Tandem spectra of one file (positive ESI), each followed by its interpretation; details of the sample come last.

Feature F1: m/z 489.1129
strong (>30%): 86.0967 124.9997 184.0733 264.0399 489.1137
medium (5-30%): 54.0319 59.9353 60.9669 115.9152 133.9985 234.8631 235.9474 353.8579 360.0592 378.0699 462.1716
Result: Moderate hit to Citicoline, C1(n2ccc(N)nc2=O)OC(COP(=O)(O)OP(=O)([O-])OCC[N+](C)(C)C)C(O)C1O; C14H26N4O11P2 as [M+H]+. The formula is firmer than the structure. Belongs to Nucleosides, nucleotides, and analogues / Pyrimidine nucleotides. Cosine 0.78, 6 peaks. Retention 12.4 min.
Peaks: 489.1137: C14H27N4O11P2+ precursor; 360.0592: C12H15N3O8P+; 184.0733: C5H15NO4P+; 124.9997: C2H6O4P+; 86.0967: C5H12N+

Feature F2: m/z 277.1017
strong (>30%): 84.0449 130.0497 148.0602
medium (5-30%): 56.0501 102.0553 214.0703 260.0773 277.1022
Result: Putatively .gamma.-Glutamyl-L-glutamic Acid (C10H16N2O7, [M+H]+): NC(CCC(=O)NC(CCC(=O)O)C(=O)O)C(=O)O. Retention 12.9 min.
Peaks: 277.1022: C10H17N2O7+ precursor; 260.0773: C10H14NO7+ (loss of NH3); 214.0703: C9H12NO5+ (loss of CH5NO2); 148.0602: C5H10NO4+ from *NC(CCC(=O)O)C(=O)O; 130.0497: C5H8NO3+ from *C(=O)CCC(N)C(=O)O; 102.0553: C4H8NO2+ from *CCC(N)C(=O)O; 84.0449: C4H6NO+; 56.0501: C3H6N+

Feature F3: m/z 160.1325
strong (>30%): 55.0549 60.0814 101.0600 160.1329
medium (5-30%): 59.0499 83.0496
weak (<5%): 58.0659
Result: Ion formula C8H18NO2+; adduct and structure open. Retention 13.0 min.
Peaks: 160.1329: C8H18NO2+ precursor; 101.0600: C5H9O2+ (loss of C3H9N); 83.0496: C5H7O+ (loss of C3H11NO); 60.0814: C3H10N+; 59.0499: C3H7O+; 58.0659: C3H8N+; 55.0549: C4H7+

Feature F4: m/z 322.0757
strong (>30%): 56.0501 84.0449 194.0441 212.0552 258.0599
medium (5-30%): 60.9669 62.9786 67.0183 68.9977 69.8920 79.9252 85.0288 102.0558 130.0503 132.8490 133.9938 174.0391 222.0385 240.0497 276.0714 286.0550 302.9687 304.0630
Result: Ion C11H16NO10+, likely [M+H]+ of C11H15NO10; structure open. Retention 15.6 min.
Structure candidates for C11H15NO10 [M+H]+, most likely first: O=C(O)CCC(NC(=O)CC(O)(CC(=O)O)C(=O)O)C(=O)O, p=0.37; O=C(O)CCC(NC(=O)C(O)(CC(=O)O)CC(=O)O)C(=O)O, p=0.11; NC(CCC(=O)O)C(=O)OC(CC(=O)O)(CC(=O)O)C(=O)O, p=0.06; none of these, p=0.46
Peaks: 286.0550: C11H12NO8+ (loss of 2 H2O); 276.0714: C10H14NO8+ (loss of CH2O2); 258.0599: C10H12NO7+ (loss of CH2O2 + H2O); 240.0497: C10H10NO6+ (loss of CH6O4); 212.0552: C9H10NO5+; 194.0441: C9H8NO4+; 174.0391: C6H8NO5+; 130.0503: C5H8NO3+; 102.0558: C4H8NO2+; 85.0288: C4H5O2+; 84.0449: C4H6NO+; 68.9977: C3HO2+; 67.0183: C4H3O+; 56.0501: C3H6N+

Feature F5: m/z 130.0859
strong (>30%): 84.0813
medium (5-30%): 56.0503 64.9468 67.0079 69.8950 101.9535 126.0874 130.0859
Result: Ion C6H12NO2+, likely [M+H]+ of C6H11NO2; structure open. Class: Carboxylic acids and derivatives. Retention 22.4 min.
Structure candidates for C6H11NO2 [M+H]+, most likely first: Pipecolic acid, O=C(O)C1CCCCN1, p=0.21; none of these, p=0.79
Peaks: 130.0859: C6H12NO2+ precursor; 84.0813: C5H10N+ (loss of CH2O2); 56.0503: C3H6N+ (loss of C3H6O2)

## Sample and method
Organism or sample type: Mus musculus
Mass spectrometer: Thermo Q Exactive Orbitrap
Preparation in this study: Retinas extracted in 80% methanol with isotope-labelled amino acid standards, bead homogenized, dried, reconstituted in water. Z-HILIC/pHILIC column, pH 9 gradient, Q Exactive Orbitrap with polarity switching.
Strain: C57BL/6J
Material: retina
Dose: 0.6 ug/g body weight
Treatment: L-serine
Health: oxygen-induced retinopathy
Time: postnatal day 17
Project: Exogenous L-serine supply protects against retinopathy of prematurity in a murine model
Accession: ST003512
